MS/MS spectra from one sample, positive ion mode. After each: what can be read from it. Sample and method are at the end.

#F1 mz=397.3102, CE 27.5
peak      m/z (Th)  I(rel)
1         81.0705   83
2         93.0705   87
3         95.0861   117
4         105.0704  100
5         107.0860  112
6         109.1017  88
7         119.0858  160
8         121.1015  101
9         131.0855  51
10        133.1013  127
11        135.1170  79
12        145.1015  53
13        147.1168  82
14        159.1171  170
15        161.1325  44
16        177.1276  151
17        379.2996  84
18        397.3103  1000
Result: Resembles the [M+H-H2O]+ spectrum of enoxolone (CC1(C(=O)O)CCC2(C)CCC3(C)C(=CC(=O)C4C5(C)CCC(O)C(C)(C)C5CCC43C)C2C1, m/z 453.3363); the precursor differs by -C3H4O. That gives C27H41O2+. Treat the relationship as a lead only.
Assigned peaks: m/z 397.3103 C27H41O2+ precursor; m/z 379.2996 C27H39O+ loss of H2O; m/z 161.1325 C12H17+; m/z 159.1171 C12H15+; m/z 147.1168 C11H15+; m/z 145.1015 C11H13+; m/z 135.1170 C10H15+; m/z 133.1013 C10H13+; m/z 131.0855 C10H11+; m/z 121.1015 C9H13+; m/z 119.0858 C9H11+; m/z 109.1017 C8H13+; m/z 107.0860 C8H11+; m/z 105.0704 C8H9+; m/z 95.0861 C7H11+; m/z 93.0705 C7H9+; m/z 81.0705 C6H9+

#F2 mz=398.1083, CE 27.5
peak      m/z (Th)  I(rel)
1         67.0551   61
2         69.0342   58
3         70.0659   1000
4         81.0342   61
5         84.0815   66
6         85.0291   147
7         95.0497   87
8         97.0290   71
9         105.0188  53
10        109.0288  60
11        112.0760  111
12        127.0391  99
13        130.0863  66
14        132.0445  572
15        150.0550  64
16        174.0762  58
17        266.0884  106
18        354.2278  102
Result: Ion C17H20NO10+, likely [M+H]+ of C17H19NO10; structure open. Confidence 0.94.
Assigned peaks: m/z 266.0884 C9H16NO8+; m/z 174.0762 C7H12NO4+; m/z 150.0550 C8H8NO2+; m/z 132.0445 C8H6NO+; m/z 130.0863 C6H12NO2+; m/z 127.0391 C6H7O3+; m/z 112.0760 C6H10NO+; m/z 109.0288 C6H5O2+; m/z 105.0188 C3H5O4+; m/z 97.0290 C5H5O2+; m/z 95.0497 C6H7O+; m/z 85.0291 C4H5O2+; m/z 84.0815 C5H10N+; m/z 81.0342 C5H5O+; m/z 70.0659 C4H8N+; m/z 69.0342 C4H5O+; m/z 67.0551 C5H7+
Chance of each structure for C17H19NO10 [M+H]+: N#CC(OC1OC(COC(=O)CC(=O)O)C(O)C(O)C1O)c1ccc(O)cc1 (in silico) (6%); O=C(O)CC(=O)OCC1OC(Oc2cc3cc[nH]c3cc2O)C(O)C(O)C1O (5%); none of these (89%)

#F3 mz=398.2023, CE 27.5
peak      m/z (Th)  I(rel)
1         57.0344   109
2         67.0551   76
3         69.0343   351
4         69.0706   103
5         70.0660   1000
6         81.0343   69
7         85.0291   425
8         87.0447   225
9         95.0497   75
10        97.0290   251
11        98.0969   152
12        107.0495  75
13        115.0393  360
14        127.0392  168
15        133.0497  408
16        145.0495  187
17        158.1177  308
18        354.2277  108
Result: The ion is C16H32NO10+. Confidence 0.99.
Assigned peaks: m/z 158.1177 C8H16NO2+; m/z 145.0495 C6H9O4+; m/z 133.0497 C5H9O4+; m/z 127.0392 C6H7O3+; m/z 115.0393 C5H7O3+; m/z 107.0495 C7H7O+; m/z 97.0290 C5H5O2+; m/z 95.0497 C6H7O+; m/z 87.0447 C4H7O2+; m/z 85.0291 C4H5O2+; m/z 81.0343 C5H5O+; m/z 69.0706 C5H9+; m/z 69.0343 C4H5O+; m/z 67.0551 C5H7+; m/z 57.0344 C3H5O+

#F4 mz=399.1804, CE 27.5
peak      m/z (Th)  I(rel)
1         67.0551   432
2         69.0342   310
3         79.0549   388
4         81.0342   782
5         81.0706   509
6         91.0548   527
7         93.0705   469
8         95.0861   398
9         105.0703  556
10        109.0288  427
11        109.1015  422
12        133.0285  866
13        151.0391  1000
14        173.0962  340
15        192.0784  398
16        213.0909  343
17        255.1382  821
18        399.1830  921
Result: Ion formula probably C23H27O6+. Confidence 0.84.
Assigned peaks: m/z 399.1830 C23H27O6+ precursor; m/z 255.1382 C17H19O2+; m/z 213.0909 C14H13O2+; m/z 192.0784 C11H12O3+•; m/z 173.0962 C12H13O+; m/z 151.0391 C8H7O3+; m/z 133.0285 C8H5O2+; m/z 109.1015 C8H13+; m/z 109.0288 C6H5O2+; m/z 105.0703 C8H9+; m/z 95.0861 C7H11+; m/z 93.0705 C7H9+; m/z 91.0548 C7H7+; m/z 81.0706 C6H9+; m/z 81.0342 C5H5O+; m/z 79.0549 C6H7+; m/z 69.0342 C4H5O+; m/z 67.0551 C5H7+

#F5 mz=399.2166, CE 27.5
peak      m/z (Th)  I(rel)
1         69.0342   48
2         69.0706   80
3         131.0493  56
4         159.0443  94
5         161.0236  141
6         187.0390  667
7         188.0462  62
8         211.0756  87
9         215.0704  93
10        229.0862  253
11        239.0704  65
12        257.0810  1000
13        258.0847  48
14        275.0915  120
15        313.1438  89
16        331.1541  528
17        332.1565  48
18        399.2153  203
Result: Ion C24H31O5+, likely [M+H]+ of C24H30O5; structure open. Confidence 0.92.
Assigned peaks: m/z 399.2153 C24H31O5+ precursor; m/z 331.1541 C19H23O5+ loss of C5H8; m/z 313.1438 C19H21O4+ loss of C5H10O; m/z 275.0915 C15H15O5+; m/z 257.0810 C15H13O4+; m/z 239.0704 C15H11O3+; m/z 229.0862 C14H13O3+; m/z 215.0704 C13H11O3+; m/z 211.0756 C14H11O2+; m/z 187.0390 C11H7O3+; m/z 161.0236 C9H5O3+; m/z 159.0443 C10H7O2+; m/z 131.0493 C9H7O+; m/z 69.0706 C5H9+; m/z 69.0342 C4H5O+

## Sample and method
Organism listed for the study: Citrus trifoliata
Instrument: Q Exactive
Dataset: Reference metabolome of Citrus trifoliata, several tissues, redundant spectra removed
